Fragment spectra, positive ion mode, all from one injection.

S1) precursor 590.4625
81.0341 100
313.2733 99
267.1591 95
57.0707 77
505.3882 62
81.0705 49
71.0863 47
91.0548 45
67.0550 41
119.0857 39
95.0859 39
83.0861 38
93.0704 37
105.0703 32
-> C32H64NO8+; most likely C32H60O8 as [M+NH4]+. No structure assigned. Energy setting: 27.5.
Peak formulas, by exact mass: 505.3882 = C31H53O5+ (loss of CH11NO3) | 313.2733 = C19H37O3+ | 267.1591 = C15H23O4+ | 119.0857 = C9H11+ | 105.0703 = C8H9+ | 95.0859 = C7H11+ | 93.0704 = C7H9+ | 91.0548 = C7H7+ | 83.0861 = C6H11+ | 81.0705 = C6H9+ | 81.0341 = C5H5O+ | 71.0863 = C5H11+ | 67.0550 = C5H7+ | 57.0707 = C4H9+

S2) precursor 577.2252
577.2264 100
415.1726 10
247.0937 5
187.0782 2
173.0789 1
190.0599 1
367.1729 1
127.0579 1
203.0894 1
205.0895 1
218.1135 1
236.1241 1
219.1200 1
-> The ion is C27H38NaO12+. Energy setting: 27.5.
Peak formulas, by exact mass: 577.2264 = C27H38NaO12+ (precursor) | 415.1726 = C21H28NaO7+ (loss of C6H10O5) | 367.1729 = C17H28NaO7+ | 247.0937 = C12H16NaO4+ | 203.0894 = C7H16NaO5+ | 173.0789 = C6H14NaO4+

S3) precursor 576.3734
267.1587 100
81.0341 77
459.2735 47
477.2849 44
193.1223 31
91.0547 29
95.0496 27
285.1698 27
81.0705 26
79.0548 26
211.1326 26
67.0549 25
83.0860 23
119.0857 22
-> C29H54NO10+; most likely C29H50O10 as [M+NH4]+. No structure assigned. Energy setting: 27.5.
Peak formulas, by exact mass: 477.2849 = C27H41O7+ (loss of C2H13NO3) | 459.2735 = C27H39O6+ (loss of C2H15NO4) | 285.1698 = C15H25O5+ | 267.1587 = C15H23O4+ | 211.1326 = C12H19O3+ | 193.1223 = C12H17O2+ | 119.0857 = C9H11+ | 95.0496 = C6H7O+ | 91.0547 = C7H7+ | 83.0860 = C6H11+ | 81.0705 = C6H9+ | 81.0341 = C5H5O+ | 79.0548 = C6H7+ | 67.0549 = C5H7+

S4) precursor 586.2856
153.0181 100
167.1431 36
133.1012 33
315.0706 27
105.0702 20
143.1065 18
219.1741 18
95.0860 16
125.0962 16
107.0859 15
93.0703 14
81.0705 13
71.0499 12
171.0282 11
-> C28H44NO12+; most likely C28H40O12 as [M+NH4]+. No structure assigned. Energy setting: 27.5.
Peak formulas, by exact mass: 315.0706 = C13H15O9+ | 219.1741 = C15H23O+ | 171.0282 = C7H7O5+ | 167.1431 = C11H19O+ | 153.0181 = C7H5O4+ | 143.1065 = C8H15O2+ | 133.1012 = C10H13+ | 125.0962 = C8H13O+ | 107.0859 = C8H11+ | 105.0702 = C8H9+ | 95.0860 = C7H11+ | 93.0703 = C7H9+ | 81.0705 = C6H9+ | 71.0499 = C4H7O+

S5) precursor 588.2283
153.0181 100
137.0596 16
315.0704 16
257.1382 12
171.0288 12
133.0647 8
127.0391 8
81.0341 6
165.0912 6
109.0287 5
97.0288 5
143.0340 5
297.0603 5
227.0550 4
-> C26H38NO14+; most likely C26H34O14 as [M+NH4]+. No structure assigned. Energy setting: 27.5.
Peak formulas, by exact mass: 315.0704 = C13H15O9+ | 297.0603 = C13H13O8+ | 257.1382 = C13H21O5+ | 227.0550 = C10H11O6+ | 171.0288 = C7H7O5+ | 165.0912 = C10H13O2+ | 153.0181 = C7H5O4+ | 143.0340 = C6H7O4+ | 137.0596 = C8H9O2+ | 133.0647 = C9H9O+ | 127.0391 = C6H7O3+ | 109.0287 = C6H5O2+ | 97.0288 = C5H5O2+ | 81.0341 = C5H5O+

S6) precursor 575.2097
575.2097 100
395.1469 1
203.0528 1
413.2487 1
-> The ion is C27H36NaO12+. Energy setting: 27.5.
Peak formulas, by exact mass: 575.2097 = C27H36NaO12+ (precursor) | 395.1469 = C21H24NaO6+ (loss of C6H12O6) | 203.0528 = C6H12NaO6+

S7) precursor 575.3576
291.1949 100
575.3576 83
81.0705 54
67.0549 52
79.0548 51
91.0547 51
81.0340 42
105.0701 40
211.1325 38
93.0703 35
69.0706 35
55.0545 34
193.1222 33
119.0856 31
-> The ion is C33H51O8+. Energy setting: 27.5.
Peak formulas, by exact mass: 575.3576 = C33H51O8+ (precursor) | 291.1949 = C18H27O3+ | 211.1325 = C12H19O3+ | 193.1222 = C12H17O2+ | 119.0856 = C9H11+ | 105.0701 = C8H9+ | 93.0703 = C7H9+ | 91.0547 = C7H7+ | 81.0705 = C6H9+ | 81.0340 = C5H5O+ | 79.0548 = C6H7+ | 69.0706 = C5H9+ | 67.0549 = C5H7+ | 55.0545 = C4H7+

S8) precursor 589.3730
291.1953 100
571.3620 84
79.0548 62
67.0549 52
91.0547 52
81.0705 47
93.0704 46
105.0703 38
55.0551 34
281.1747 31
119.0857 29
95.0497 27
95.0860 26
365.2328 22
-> The ion is C34H53O8+. Energy setting: 27.5.
Peak formulas, by exact mass: 571.3620 = C34H51O7+ (loss of H2O) | 365.2328 = C21H33O5+ | 291.1953 = C18H27O3+ | 281.1747 = C16H25O4+ | 119.0857 = C9H11+ | 105.0703 = C8H9+ | 95.0860 = C7H11+ | 95.0497 = C6H7O+ | 93.0704 = C7H9+ | 91.0547 = C7H7+ | 81.0705 = C6H9+ | 79.0548 = C6H7+ | 67.0549 = C5H7+ | 55.0551 = C4H7+

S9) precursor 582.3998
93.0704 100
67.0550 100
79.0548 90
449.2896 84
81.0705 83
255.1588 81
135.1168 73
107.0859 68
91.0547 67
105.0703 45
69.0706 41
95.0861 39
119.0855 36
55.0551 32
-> C32H56NO8+; most likely C32H52O8 as [M+NH4]+. No structure assigned. Energy setting: 27.5.
Peak formulas, by exact mass: 449.2896 = C26H41O6+ (loss of C6H15NO2) | 255.1588 = C14H23O4+ | 135.1168 = C10H15+ | 119.0855 = C9H11+ | 107.0859 = C8H11+ | 105.0703 = C8H9+ | 95.0861 = C7H11+ | 93.0704 = C7H9+ | 91.0547 = C7H7+ | 81.0705 = C6H9+ | 79.0548 = C6H7+ | 69.0706 = C5H9+ | 67.0550 = C5H7+ | 55.0551 = C4H7+

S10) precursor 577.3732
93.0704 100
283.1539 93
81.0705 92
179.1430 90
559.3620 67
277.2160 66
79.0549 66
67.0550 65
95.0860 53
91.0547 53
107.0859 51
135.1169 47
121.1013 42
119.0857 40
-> Precursor ion composition C33H53O8+; no structure assigned. Energy setting: 27.5.
Peak formulas, by exact mass: 559.3620 = C33H51O7+ (loss of H2O) | 283.1539 = C15H23O5+ | 277.2160 = C18H29O2+ | 179.1430 = C12H19O+ | 135.1169 = C10H15+ | 121.1013 = C9H13+ | 119.0857 = C9H11+ | 107.0859 = C8H11+ | 95.0860 = C7H11+ | 93.0704 = C7H9+ | 91.0547 = C7H7+ | 81.0705 = C6H9+ | 79.0549 = C6H7+ | 67.0550 = C5H7+

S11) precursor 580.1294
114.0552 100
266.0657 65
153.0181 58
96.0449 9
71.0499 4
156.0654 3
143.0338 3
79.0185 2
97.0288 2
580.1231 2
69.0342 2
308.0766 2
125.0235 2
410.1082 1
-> Ion formula probably C25H26NO15+. Energy setting: 27.5.
Peak formulas, by exact mass: 266.0657 = C12H12NO6+ | 153.0181 = C7H5O4+ | 114.0552 = C5H8NO2+ | 96.0449 = C5H6NO+ | 71.0499 = C4H7O+

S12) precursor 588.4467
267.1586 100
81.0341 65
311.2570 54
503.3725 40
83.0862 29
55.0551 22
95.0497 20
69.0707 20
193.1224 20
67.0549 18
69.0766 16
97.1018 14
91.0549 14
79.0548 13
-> C32H62NO8+; most likely C32H58O8 as [M+NH4]+. No structure assigned. Energy setting: 27.5.
Peak formulas, by exact mass: 503.3725 = C31H51O5+ (loss of CH11NO3) | 267.1586 = C15H23O4+ | 193.1224 = C12H17O2+ | 97.1018 = C7H13+ | 95.0497 = C6H7O+ | 91.0549 = C7H7+ | 83.0862 = C6H11+ | 81.0341 = C5H5O+ | 79.0548 = C6H7+ | 69.0707 = C5H9+ | 67.0549 = C5H7+ | 55.0551 = C4H7+

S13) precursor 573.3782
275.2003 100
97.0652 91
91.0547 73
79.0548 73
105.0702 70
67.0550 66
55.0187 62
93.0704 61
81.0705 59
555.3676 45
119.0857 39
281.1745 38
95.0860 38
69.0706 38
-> The ion is C34H53O7+. Energy setting: 27.5.
Peak formulas, by exact mass: 555.3676 = C34H51O6+ (loss of H2O) | 281.1745 = C16H25O4+ | 275.2003 = C18H27O2+ | 119.0857 = C9H11+ | 105.0702 = C8H9+ | 97.0652 = C6H9O+ | 95.0860 = C7H11+ | 93.0704 = C7H9+ | 91.0547 = C7H7+ | 81.0705 = C6H9+ | 79.0548 = C6H7+ | 69.0706 = C5H9+ | 67.0550 = C5H7+ | 55.0187 = C3H3O+

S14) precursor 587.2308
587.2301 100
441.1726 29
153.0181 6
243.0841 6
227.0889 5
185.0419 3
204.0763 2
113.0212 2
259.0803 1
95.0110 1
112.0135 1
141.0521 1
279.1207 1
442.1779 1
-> C25H40NaO14+; most likely C25H40O14 as [M+Na]+. No structure assigned. Energy setting: 27.5.
Peak formulas, by exact mass: 587.2301 = C25H40NaO14+ (precursor) | 441.1726 = C19H30NaO10+ (loss of C6H10O4) | 243.0841 = C9H16NaO6+ | 227.0889 = C9H16NaO5+ | 185.0419 = C6H10NaO5+ | 153.0181 = C7H5O4+ | 113.0212 = C3H6NaO3+

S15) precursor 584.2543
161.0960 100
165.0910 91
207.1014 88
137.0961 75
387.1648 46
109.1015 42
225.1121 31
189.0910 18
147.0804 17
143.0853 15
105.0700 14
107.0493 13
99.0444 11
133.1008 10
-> C24H42NO15+; most likely C24H38O15 as [M+NH4]+. No structure assigned. Energy setting: 27.5.
Peak formulas, by exact mass: 387.1648 = C18H27O9+ (loss of C6H15NO6) | 225.1121 = C12H17O4+ | 207.1014 = C12H15O3+ | 189.0910 = C12H13O2+ | 165.0910 = C10H13O2+ | 161.0960 = C11H13O+ | 147.0804 = C10H11O+ | 143.0853 = C11H11+ | 137.0961 = C9H13O+ | 133.1008 = C10H13+ | 109.1015 = C8H13+ | 107.0493 = C7H7O+ | 105.0700 = C8H9+ | 99.0444 = C5H7O2+

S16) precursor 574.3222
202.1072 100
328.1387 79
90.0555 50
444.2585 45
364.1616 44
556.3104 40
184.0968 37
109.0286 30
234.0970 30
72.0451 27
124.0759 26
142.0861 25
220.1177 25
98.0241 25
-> Ion formula probably C28H48NO11+. Energy setting: 27.5.
Peak formulas, by exact mass: 556.3104 = C28H46NO10+ (loss of H2O) | 444.2585 = C22H38NO8+ (loss of C6H10O3) | 364.1616 = C15H26NO9+ | 328.1387 = C15H22NO7+ | 234.0970 = C9H16NO6+ | 220.1177 = C9H18NO5+ | 202.1072 = C9H16NO4+ | 184.0968 = C9H14NO3+ | 142.0861 = C7H12NO2+ | 124.0759 = C7H10NO+ | 109.0286 = C6H5O2+ | 98.0241 = C4H4NO2+ | 90.0555 = C3H8NO2+ | 72.0451 = C3H6NO+

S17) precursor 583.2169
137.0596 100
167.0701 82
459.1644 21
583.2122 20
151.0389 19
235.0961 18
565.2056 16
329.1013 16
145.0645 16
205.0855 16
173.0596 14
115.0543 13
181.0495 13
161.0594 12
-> The ion is C31H35O11+. Energy setting: 27.5.
Peak formulas, by exact mass: 583.2122 = C31H35O11+ (precursor) | 565.2056 = C31H33O10+ (loss of H2O) | 459.1644 = C24H27O9+ (loss of C7H8O2) | 329.1013 = C18H17O6+ | 235.0961 = C13H15O4+ | 205.0855 = C12H13O3+ | 181.0495 = C9H9O4+ | 173.0596 = C11H9O2+ | 167.0701 = C9H11O3+ | 161.0594 = C10H9O2+ | 151.0389 = C8H7O3+ | 145.0645 = C10H9O+ | 137.0596 = C8H9O2+ | 115.0543 = C9H7+

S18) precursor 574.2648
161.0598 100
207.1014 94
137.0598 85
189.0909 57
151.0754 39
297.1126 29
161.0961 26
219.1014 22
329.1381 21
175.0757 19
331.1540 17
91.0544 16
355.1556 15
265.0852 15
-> C30H40NO10+; most likely C30H36O10 as [M+NH4]+. No structure assigned. Energy setting: 27.5.
Ranked candidates for C30H36O10 [M+NH4]+: COc1cc(C(O)C(CO)Oc2ccc(C3Oc4c(OC)cc(CCCO)cc4C3CO)cc2OC)ccc1O (0.38) | not listed (0.62)
Peak formulas, by exact mass: 355.1556 = C21H23O5+ | 331.1540 = C19H23O5+ | 329.1381 = C19H21O5+ | 297.1126 = C18H17O4+ | 265.0852 = C17H13O3+ | 219.1014 = C13H15O3+ | 207.1014 = C12H15O3+ | 189.0909 = C12H13O2+ | 175.0757 = C11H11O2+ | 161.0961 = C11H13O+ | 161.0598 = C10H9O2+ | 151.0754 = C9H11O2+ | 137.0598 = C8H9O2+ | 91.0544 = C7H7+

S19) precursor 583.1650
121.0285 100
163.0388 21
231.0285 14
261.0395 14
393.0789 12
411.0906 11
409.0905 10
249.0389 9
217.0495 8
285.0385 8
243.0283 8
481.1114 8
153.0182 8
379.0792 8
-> C26H31O15+; most likely C26H30O15 as [M+H]+. No structure assigned. Energy setting: 27.5.
Ranked candidates for C26H30O15 [M+H]+: O=C(CC(=O)c1c(O)c(C2OCC(O)C(O)C2O)c(O)c(C2OC(CO)C(O)C(O)C2O)c1O)c1ccc(O)cc1 (0.12) | not listed (0.88)
Peak formulas, by exact mass: 261.0395 = C13H9O6+ | 249.0389 = C12H9O6+ | 243.0283 = C13H7O5+ | 231.0285 = C12H7O5+ | 217.0495 = C12H9O4+ | 163.0388 = C9H7O3+ | 153.0182 = C7H5O4+ | 121.0285 = C7H5O2+

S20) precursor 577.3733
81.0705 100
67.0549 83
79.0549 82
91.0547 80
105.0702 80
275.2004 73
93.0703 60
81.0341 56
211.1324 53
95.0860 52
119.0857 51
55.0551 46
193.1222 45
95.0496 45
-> The ion is C33H53O8+. Energy setting: 27.5.
Peak formulas, by exact mass: 275.2004 = C18H27O2+ | 211.1324 = C12H19O3+ | 193.1222 = C12H17O2+ | 119.0857 = C9H11+ | 105.0702 = C8H9+ | 95.0860 = C7H11+ | 95.0496 = C6H7O+ | 93.0703 = C7H9+ | 91.0547 = C7H7+ | 81.0705 = C6H9+ | 81.0341 = C5H5O+ | 79.0549 = C6H7+ | 67.0549 = C5H7+ | 55.0551 = C4H7+

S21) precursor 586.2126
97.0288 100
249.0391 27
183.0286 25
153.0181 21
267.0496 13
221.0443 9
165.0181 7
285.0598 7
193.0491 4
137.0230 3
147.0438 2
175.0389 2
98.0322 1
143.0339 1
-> C26H36NO14+; most likely C26H32O14 as [M+NH4]+. No structure assigned. Energy setting: 27.5.
Peak formulas, by exact mass: 285.0598 = C12H13O8+ | 267.0496 = C12H11O7+ | 249.0391 = C12H9O6+ | 221.0443 = C11H9O5+ | 183.0286 = C8H7O5+ | 165.0181 = C8H5O4+ | 153.0181 = C7H5O4+ | 97.0288 = C5H5O2+

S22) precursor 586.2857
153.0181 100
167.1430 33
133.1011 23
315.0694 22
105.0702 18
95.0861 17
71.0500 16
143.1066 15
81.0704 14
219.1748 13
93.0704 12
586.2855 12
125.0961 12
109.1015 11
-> C28H44NO12+; most likely C28H40O12 as [M+NH4]+. No structure assigned. Energy setting: 27.5.
Peak formulas, by exact mass: 586.2855 = C28H44NO12+ (precursor) | 219.1748 = C15H23O+ | 167.1430 = C11H19O+ | 153.0181 = C7H5O4+ | 143.1066 = C8H15O2+ | 133.1011 = C10H13+ | 125.0961 = C8H13O+ | 109.1015 = C8H13+ | 105.0702 = C8H9+ | 95.0861 = C7H11+ | 93.0704 = C7H9+ | 81.0704 = C6H9+ | 71.0500 = C4H7O+

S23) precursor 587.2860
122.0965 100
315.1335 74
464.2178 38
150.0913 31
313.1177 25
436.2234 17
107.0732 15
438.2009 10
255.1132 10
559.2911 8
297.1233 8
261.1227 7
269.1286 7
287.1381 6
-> C33H39N4O6+; most likely C33H38N4O6 as [M+H]+. No structure assigned. Likely class: Tetrapyrroles and derivatives. Energy setting: 27.5.
Peak formulas, by exact mass: 559.2911 = C32H39N4O5+ (loss of CO) | 464.2178 = C26H30N3O5+ (loss of C7H9NO) | 436.2234 = C25H30N3O4+ (loss of C8H9NO2) | 315.1335 = C17H19N2O4+ | 313.1177 = C17H17N2O4+ | 297.1233 = C17H17N2O3+ | 269.1286 = C16H17N2O2+ | 261.1227 = C14H17N2O3+ | 255.1132 = C15H15N2O2+ | 150.0913 = C9H12NO+ | 122.0965 = C8H12N+ | 107.0732 = C7H9N+•

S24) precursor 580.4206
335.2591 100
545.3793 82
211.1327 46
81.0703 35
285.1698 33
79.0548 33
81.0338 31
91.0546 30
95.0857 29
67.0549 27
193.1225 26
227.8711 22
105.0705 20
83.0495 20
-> C33H58NO7+; most likely C33H54O7 as [M+NH4]+. No structure assigned. Energy setting: 27.5.
Peak formulas, by exact mass: 335.2591 = C21H35O3+ | 285.1698 = C15H25O5+ | 211.1327 = C12H19O3+ | 193.1225 = C12H17O2+ | 105.0705 = C8H9+ | 95.0857 = C7H11+ | 91.0546 = C7H7+ | 83.0495 = C5H7O+ | 81.0703 = C6H9+ | 81.0338 = C5H5O+ | 79.0548 = C6H7+ | 67.0549 = C5H7+

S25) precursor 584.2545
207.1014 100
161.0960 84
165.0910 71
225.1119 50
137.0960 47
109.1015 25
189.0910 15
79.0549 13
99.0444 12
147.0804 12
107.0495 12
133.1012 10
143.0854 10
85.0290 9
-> C24H42NO15+; most likely C24H38O15 as [M+NH4]+. No structure assigned. Energy setting: 27.5.
Peak formulas, by exact mass: 225.1119 = C12H17O4+ | 207.1014 = C12H15O3+ | 189.0910 = C12H13O2+ | 165.0910 = C10H13O2+ | 161.0960 = C11H13O+ | 147.0804 = C10H11O+ | 143.0854 = C11H11+ | 137.0960 = C9H13O+ | 133.1012 = C10H13+ | 109.1015 = C8H13+ | 107.0495 = C7H7O+ | 99.0444 = C5H7O2+ | 85.0290 = C4H5O2+ | 79.0549 = C6H7+

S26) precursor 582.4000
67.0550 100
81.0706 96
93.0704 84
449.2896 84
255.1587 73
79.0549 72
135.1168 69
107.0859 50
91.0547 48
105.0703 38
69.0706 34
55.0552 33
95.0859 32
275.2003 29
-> C32H56NO8+; most likely C32H52O8 as [M+NH4]+. No structure assigned. Energy setting: 27.5.
Peak formulas, by exact mass: 449.2896 = C26H41O6+ (loss of C6H15NO2) | 275.2003 = C18H27O2+ | 255.1587 = C14H23O4+ | 135.1168 = C10H15+ | 107.0859 = C8H11+ | 105.0703 = C8H9+ | 95.0859 = C7H11+ | 93.0704 = C7H9+ | 91.0547 = C7H7+ | 81.0706 = C6H9+ | 79.0549 = C6H7+ | 69.0706 = C5H9+ | 67.0550 = C5H7+ | 55.0552 = C4H7+

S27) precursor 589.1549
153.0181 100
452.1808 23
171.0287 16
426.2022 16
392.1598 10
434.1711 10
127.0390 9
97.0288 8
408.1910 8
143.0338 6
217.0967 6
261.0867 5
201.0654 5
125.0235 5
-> The ion is C28H29O14+. Energy setting: 27.5.
Peak formulas, by exact mass: 171.0287 = C7H7O5+ | 153.0181 = C7H5O4+ | 143.0338 = C6H7O4+ | 127.0390 = C6H7O3+ | 125.0235 = C6H5O3+ | 97.0288 = C5H5O2+

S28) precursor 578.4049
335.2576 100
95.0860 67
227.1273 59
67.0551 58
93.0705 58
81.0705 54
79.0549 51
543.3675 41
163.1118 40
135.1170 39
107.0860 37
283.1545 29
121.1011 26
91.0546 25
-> C33H56NO7+; most likely C33H52O7 as [M+NH4]+. No structure assigned. Energy setting: 27.5.
Peak formulas, by exact mass: 543.3675 = C33H51O6+ (loss of H2O + NH3) | 335.2576 = C21H35O3+ | 283.1545 = C15H23O5+ | 227.1273 = C12H19O4+ | 163.1118 = C11H15O+ | 135.1170 = C10H15+ | 121.1011 = C9H13+ | 107.0860 = C8H11+ | 95.0860 = C7H11+ | 93.0705 = C7H9+ | 91.0546 = C7H7+ | 81.0705 = C6H9+ | 79.0549 = C6H7+ | 67.0551 = C5H7+

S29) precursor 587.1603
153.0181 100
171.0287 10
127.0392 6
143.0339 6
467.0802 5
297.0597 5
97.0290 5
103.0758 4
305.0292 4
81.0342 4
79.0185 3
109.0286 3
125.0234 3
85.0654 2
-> The ion is C25H31O16+. Likely class: Tannins. Energy setting: 27.5.
Peak formulas, by exact mass: 297.0597 = C13H13O8+ | 171.0287 = C7H7O5+ | 153.0181 = C7H5O4+ | 143.0339 = C6H7O4+ | 127.0392 = C6H7O3+ | 97.0290 = C5H5O2+

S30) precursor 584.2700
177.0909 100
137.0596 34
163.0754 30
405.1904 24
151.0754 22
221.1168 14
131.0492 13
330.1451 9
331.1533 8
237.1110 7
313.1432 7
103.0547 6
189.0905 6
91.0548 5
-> C28H42NO12+; most likely C28H38O12 as [M+NH4]+. No structure assigned. Energy setting: 27.5.
Peak formulas, by exact mass: 405.1904 = C22H29O7+ (loss of C6H13NO5) | 331.1533 = C19H23O5+ | 313.1432 = C19H21O4+ | 221.1168 = C13H17O3+ | 189.0905 = C12H13O2+ | 177.0909 = C11H13O2+ | 163.0754 = C10H11O2+ | 151.0754 = C9H11O2+ | 137.0596 = C8H9O2+ | 131.0492 = C9H7O+ | 103.0547 = C8H7+ | 91.0548 = C7H7+

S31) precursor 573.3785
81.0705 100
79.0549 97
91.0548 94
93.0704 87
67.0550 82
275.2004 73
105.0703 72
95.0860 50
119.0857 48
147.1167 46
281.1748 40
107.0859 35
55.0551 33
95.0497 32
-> The ion is C34H53O7+. Energy setting: 27.5.
Peak formulas, by exact mass: 281.1748 = C16H25O4+ | 275.2004 = C18H27O2+ | 147.1167 = C11H15+ | 119.0857 = C9H11+ | 107.0859 = C8H11+ | 105.0703 = C8H9+ | 95.0860 = C7H11+ | 95.0497 = C6H7O+ | 93.0704 = C7H9+ | 91.0548 = C7H7+ | 81.0705 = C6H9+ | 79.0549 = C6H7+ | 67.0550 = C5H7+ | 55.0551 = C4H7+

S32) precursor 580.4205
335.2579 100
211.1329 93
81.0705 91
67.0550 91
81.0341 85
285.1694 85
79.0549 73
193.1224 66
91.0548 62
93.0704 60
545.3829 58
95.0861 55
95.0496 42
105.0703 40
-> C33H58NO7+; most likely C33H54O7 as [M+NH4]+. No structure assigned. Energy setting: 27.5.
Peak formulas, by exact mass: 545.3829 = C33H53O6+ (loss of H2O + NH3) | 335.2579 = C21H35O3+ | 285.1694 = C15H25O5+ | 211.1329 = C12H19O3+ | 193.1224 = C12H17O2+ | 105.0703 = C8H9+ | 95.0861 = C7H11+ | 95.0496 = C6H7O+ | 93.0704 = C7H9+ | 91.0548 = C7H7+ | 81.0705 = C6H9+ | 81.0341 = C5H5O+ | 79.0549 = C6H7+ | 67.0550 = C5H7+

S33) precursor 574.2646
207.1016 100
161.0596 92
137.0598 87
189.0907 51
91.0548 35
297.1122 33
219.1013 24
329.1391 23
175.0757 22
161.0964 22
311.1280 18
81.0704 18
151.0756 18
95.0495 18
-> C30H40NO10+; most likely C30H36O10 as [M+NH4]+. No structure assigned. Energy setting: 27.5.
Ranked candidates for C30H36O10 [M+NH4]+: COc1cc(C(O)C(CO)Oc2ccc(C3Oc4c(OC)cc(CCCO)cc4C3CO)cc2OC)ccc1O (0.38) | not listed (0.62)
Peak formulas, by exact mass: 329.1391 = C19H21O5+ | 311.1280 = C19H19O4+ | 297.1122 = C18H17O4+ | 219.1013 = C13H15O3+ | 207.1016 = C12H15O3+ | 189.0907 = C12H13O2+ | 175.0757 = C11H11O2+ | 161.0964 = C11H13O+ | 161.0596 = C10H9O2+ | 151.0756 = C9H11O2+ | 137.0598 = C8H9O2+ | 95.0495 = C6H7O+ | 91.0548 = C7H7+ | 81.0704 = C6H9+

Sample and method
Source given for the study: Stachyurus yunnanensis
Acquired on: Q Exactive
Data set: Reference metabolome of Stachyurus yunnanensis, several tissues, redundant spectra removed
